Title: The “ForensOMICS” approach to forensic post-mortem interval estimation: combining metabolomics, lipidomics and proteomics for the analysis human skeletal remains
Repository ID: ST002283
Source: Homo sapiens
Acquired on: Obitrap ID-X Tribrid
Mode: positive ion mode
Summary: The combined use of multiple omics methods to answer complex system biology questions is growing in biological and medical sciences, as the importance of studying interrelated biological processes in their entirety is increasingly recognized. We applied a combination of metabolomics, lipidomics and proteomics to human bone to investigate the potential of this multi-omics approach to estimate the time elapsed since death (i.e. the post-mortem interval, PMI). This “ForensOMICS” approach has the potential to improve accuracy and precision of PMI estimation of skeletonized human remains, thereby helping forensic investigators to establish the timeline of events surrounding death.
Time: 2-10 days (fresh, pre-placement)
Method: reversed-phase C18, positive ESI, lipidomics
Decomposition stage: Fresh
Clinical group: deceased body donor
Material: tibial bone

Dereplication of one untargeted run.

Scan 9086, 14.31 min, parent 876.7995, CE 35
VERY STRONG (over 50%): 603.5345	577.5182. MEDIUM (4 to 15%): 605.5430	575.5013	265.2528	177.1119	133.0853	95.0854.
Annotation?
Peaks explained: 603.5345 C39H71O4+, 577.5182 C37H69O4+, 95.0854 C7H11+. triacylglycerol; TG 52:2; C55H102O6; [M+NH4]+.

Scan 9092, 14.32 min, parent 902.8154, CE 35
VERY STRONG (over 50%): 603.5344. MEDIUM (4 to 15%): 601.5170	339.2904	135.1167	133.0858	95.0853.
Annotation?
Assigned ions: 603.5344 C39H71O4+, 601.5170 C39H69O4+, 135.1167 C10H15+, 95.0853 C7H11+. triacylglycerol; TG 54:3; C57H104O6; [M+NH4]+.

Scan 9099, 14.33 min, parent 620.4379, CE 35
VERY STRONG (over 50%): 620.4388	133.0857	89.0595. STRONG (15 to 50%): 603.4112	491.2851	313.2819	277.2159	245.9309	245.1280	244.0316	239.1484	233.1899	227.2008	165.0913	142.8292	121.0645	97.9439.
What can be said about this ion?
Assigned ions: 277.2159 C18H29O2+, 133.0857 C6H13O3+, 89.0595 C4H9O2+. Ion C32H62NO10+, likely [M+NH4]+ of C32H58O10; structure open.
Structure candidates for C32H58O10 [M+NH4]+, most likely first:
  Igepal CA, CC(C)(C)CC(C)(C)c1ccc(OCCOCCOCCOCCOCCOCCOCCOCCOCCO)cc1 0.29
  CCCCCCCCc1ccc(OCCOCCOCCOCCOCCOCCOCCOCCOCCO)cc1 0.17
  CCCCCCCCc1ccccc1OCCOCCOCCOCCOCCOCCOCCOCCOCCO 0.03
  not listed 0.51

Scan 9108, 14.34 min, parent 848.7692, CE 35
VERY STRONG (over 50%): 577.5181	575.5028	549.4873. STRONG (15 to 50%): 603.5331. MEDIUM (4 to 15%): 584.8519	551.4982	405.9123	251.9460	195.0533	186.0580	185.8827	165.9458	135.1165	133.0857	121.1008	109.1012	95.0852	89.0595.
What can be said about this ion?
Fragment formulas: 577.5181 C37H69O4+, 575.5028 C37H67O4+, 549.4873 C35H65O4+. [M+NH4]+ of TG 50:2, C53H98O6 (rule-based lipid annotation).

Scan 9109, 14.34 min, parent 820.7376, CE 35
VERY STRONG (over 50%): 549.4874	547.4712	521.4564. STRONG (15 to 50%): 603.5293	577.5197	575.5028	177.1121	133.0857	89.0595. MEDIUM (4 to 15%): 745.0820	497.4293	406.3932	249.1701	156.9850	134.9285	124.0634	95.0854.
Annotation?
Assigned ions: 549.4874 C35H65O4+, 521.4564 C33H61O4+. Ion C51H98NO6+, likely [M+NH4]+ of C51H94O6; structure open. Likely class: Glycerolipids.

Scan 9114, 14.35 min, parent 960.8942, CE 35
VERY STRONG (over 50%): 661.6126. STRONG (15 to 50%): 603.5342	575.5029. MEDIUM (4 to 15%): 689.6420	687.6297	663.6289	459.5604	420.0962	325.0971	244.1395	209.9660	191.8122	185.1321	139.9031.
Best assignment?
Assigned ions: 689.6420 C45H85O4+, 687.6297 C45H83O4+, 663.6289 C43H83O4+, 661.6126 C43H81O4+, 603.5342 C39H71O4+, 575.5029 C37H67O4+. Lipid: TG 58:2 (C61H114O6, [M+NH4]+).

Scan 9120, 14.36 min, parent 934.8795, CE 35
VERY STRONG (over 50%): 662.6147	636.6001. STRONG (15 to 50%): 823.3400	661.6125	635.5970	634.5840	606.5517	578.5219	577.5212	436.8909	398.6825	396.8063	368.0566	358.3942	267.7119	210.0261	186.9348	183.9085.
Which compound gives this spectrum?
Assigned ions: 661.6125 C43H81O4+, 635.5970 C41H79O4+. Lipid: TG 56:1 (C59H112O6, [M+NH4]+).

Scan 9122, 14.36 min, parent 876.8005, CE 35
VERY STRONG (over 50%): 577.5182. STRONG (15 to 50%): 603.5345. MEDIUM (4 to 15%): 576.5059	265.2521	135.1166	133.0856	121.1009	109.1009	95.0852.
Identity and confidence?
Fragments: 603.5345 C39H71O4+, 577.5182 C37H69O4+, 109.1009 C8H13+, 95.0852 C7H11+. Lipid: TG 52:2 (C55H102O6, [M+NH4]+).

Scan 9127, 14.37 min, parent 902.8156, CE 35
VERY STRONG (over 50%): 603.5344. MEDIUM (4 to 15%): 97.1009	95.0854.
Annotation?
Main product ions: 603.5344 C39H71O4+, 95.0854 C7H11+. triacylglycerol; TG 54:3; C57H104O6; [M+NH4]+.

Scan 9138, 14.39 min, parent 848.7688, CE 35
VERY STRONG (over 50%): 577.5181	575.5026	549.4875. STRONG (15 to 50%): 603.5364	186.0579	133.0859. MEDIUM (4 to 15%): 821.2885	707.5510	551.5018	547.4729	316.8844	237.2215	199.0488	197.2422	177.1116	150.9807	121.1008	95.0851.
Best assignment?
Fragments: 577.5181 C37H69O4+, 575.5026 C37H67O4+, 549.4875 C35H65O4+. Lipid: TG 50:2 (C53H98O6, [M+NH4]+). Sum composition; the individual chains are not resolved.

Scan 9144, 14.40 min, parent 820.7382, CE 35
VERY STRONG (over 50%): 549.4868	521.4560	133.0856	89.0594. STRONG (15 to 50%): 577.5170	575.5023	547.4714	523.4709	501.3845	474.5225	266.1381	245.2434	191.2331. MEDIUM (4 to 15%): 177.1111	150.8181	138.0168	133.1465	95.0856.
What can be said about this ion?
Fragments: 577.5170 C37H69O4+, 575.5023 C37H67O4+, 549.4868 C35H65O4+, 547.4714 C35H63O4+, 523.4709 C33H63O4+, 521.4560 C33H61O4+. Ion C51H98NO6+, likely [M+NH4]+ of C51H94O6; structure open. Likely class: Glycerolipids.

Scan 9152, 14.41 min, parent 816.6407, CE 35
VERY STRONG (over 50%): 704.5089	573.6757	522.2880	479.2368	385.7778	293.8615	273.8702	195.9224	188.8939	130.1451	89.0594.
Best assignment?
Unknown.

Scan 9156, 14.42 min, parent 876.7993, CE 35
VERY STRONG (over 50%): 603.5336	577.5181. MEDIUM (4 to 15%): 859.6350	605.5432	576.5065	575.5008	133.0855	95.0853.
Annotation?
Assigned ions: 603.5336 C39H71O4+, 577.5181 C37H69O4+, 575.5008 C37H67O4+, 95.0853 C7H11+. Lipid: TG 52:2 (C55H102O6, [M+NH4]+).

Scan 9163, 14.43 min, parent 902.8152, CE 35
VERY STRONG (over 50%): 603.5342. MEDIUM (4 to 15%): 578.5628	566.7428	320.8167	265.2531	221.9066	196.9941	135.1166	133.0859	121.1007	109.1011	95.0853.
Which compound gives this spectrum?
Assigned ions: 603.5342 C39H71O4+, 135.1166 C10H15+, 121.1007 C9H13+, 95.0853 C7H11+. Lipid: TG 54:3 (C57H104O6, [M+NH4]+).

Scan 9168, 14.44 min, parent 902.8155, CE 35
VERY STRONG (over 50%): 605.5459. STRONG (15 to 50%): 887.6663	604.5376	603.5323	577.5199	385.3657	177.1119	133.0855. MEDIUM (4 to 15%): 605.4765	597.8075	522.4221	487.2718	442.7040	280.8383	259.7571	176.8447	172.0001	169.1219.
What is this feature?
Fragments: 605.4765 C37H65O6+, 603.5323 C39H71O4+, 577.5199 C37H69O4+, 385.3657 C24H49O3+. Lipid: TG 54:3 (C57H104O6, [M+NH4]+). Sum composition; the individual chains are not resolved.

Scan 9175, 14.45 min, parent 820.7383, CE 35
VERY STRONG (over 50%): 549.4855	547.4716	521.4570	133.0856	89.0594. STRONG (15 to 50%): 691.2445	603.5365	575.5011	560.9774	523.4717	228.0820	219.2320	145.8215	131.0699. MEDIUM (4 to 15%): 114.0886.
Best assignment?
Peaks explained: 575.5011 C37H67O4+, 549.4855 C35H65O4+, 547.4716 C35H63O4+, 523.4717 C33H63O4+, 521.4570 C33H61O4+, 131.0699 C6H11O3+. Ion C51H98NO6+, likely [M+NH4]+ of C51H94O6; structure open. Likely class: Glycerolipids.

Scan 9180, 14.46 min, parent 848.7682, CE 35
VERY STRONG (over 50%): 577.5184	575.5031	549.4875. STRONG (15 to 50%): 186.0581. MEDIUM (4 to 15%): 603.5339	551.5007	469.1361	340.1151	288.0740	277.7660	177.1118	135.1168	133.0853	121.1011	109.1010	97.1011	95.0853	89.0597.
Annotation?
Peaks explained: 603.5339 C39H71O4+, 577.5184 C37H69O4+, 575.5031 C37H67O4+, 551.5007 C35H67O4+, 549.4875 C35H65O4+, 95.0853 C7H11+. Lipid: TG 50:2 (C53H98O6, [M+NH4]+). Sum composition; the individual chains are not resolved.

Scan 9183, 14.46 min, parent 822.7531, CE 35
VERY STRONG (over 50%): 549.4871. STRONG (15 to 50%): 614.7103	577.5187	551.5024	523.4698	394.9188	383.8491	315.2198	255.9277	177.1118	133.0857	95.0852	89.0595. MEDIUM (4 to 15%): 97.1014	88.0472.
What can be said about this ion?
Main product ions: 577.5187 C37H69O4+, 549.4871 C35H65O4+, 523.4698 C33H63O4+. Ion C51H100NO6+, likely [M+NH4]+ of C51H96O6; structure open. Likely class: Glycerolipids.

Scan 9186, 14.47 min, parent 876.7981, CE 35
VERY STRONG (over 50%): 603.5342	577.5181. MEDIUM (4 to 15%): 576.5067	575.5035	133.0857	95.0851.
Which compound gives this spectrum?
Fragment formulas: 603.5342 C39H71O4+, 577.5181 C37H69O4+, 575.5035 C37H67O4+, 95.0851 C7H11+. Level 3: TG 52:2 | C55H102O6 | [M+NH4]+.

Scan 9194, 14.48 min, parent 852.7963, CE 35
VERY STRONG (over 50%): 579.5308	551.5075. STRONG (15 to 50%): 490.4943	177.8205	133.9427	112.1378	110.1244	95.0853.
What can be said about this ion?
Unknown.

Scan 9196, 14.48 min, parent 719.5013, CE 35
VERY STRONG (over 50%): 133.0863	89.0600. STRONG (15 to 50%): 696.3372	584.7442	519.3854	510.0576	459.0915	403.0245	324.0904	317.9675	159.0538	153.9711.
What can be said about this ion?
Unknown.

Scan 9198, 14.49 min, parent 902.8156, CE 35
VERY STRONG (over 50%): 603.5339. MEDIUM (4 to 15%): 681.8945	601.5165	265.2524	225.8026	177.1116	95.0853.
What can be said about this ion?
Main product ions: 603.5339 C39H71O4+, 601.5165 C39H69O4+, 265.2524 C18H33O+, 95.0853 C7H11+. [M+NH4]+ of TG 54:3, C57H104O6 (rule-based lipid annotation).

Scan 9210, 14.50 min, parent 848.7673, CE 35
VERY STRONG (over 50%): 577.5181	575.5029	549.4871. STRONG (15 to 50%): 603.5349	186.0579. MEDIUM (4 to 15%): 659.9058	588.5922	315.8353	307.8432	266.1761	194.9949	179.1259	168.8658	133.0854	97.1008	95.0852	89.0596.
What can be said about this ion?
Level 3: TG 50:2 | C53H98O6 | [M+NH4]+.

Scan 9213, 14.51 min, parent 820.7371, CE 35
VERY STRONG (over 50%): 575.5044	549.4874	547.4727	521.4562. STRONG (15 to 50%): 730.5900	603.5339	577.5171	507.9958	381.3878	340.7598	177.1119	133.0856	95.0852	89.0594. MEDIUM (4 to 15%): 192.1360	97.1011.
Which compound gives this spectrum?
Assigned ions: 549.4874 C35H65O4+, 521.4562 C33H61O4+. Ion C51H98NO6+, likely [M+NH4]+ of C51H94O6; structure open. Likely class: Glycerolipids.

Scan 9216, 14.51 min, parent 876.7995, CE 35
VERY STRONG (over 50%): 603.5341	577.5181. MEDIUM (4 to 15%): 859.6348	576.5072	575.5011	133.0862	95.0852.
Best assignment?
Fragment formulas: 603.5341 C39H71O4+, 577.5181 C37H69O4+, 95.0852 C7H11+. triacylglycerol; TG 52:2; C55H102O6; [M+NH4]+.

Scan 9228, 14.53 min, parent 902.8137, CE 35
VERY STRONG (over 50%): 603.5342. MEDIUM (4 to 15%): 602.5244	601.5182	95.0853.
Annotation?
Assigned ions: 603.5342 C39H71O4+, 601.5182 C39H69O4+. Lipid: TG 54:3 (C57H104O6, [M+NH4]+).

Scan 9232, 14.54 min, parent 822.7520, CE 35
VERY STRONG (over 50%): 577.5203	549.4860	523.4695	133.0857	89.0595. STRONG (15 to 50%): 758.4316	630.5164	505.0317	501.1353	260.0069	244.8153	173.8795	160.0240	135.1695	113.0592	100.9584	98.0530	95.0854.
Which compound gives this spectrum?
The ion is C51H100NO6+. Likely class: Glycerolipids.

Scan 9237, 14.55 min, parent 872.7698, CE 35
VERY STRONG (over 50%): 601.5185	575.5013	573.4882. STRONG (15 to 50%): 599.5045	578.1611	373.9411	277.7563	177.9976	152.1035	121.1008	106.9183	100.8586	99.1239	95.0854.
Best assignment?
Main product ions: 601.5185 C39H69O4+, 599.5045 C39H67O4+, 575.5013 C37H67O4+, 573.4882 C37H65O4+, 121.1008 C9H13+, 95.0854 C7H11+. Ion formula probably C55H102NO6+.

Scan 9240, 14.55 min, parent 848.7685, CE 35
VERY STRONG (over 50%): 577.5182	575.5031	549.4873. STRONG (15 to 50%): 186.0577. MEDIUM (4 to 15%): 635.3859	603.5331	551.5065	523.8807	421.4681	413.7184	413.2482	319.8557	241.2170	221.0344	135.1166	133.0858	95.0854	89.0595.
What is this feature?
Fragment formulas: 577.5182 C37H69O4+, 575.5031 C37H67O4+, 549.4873 C35H65O4+, 95.0854 C7H11+. Level 3: TG 50:2 | C53H98O6 | [M+NH4]+.
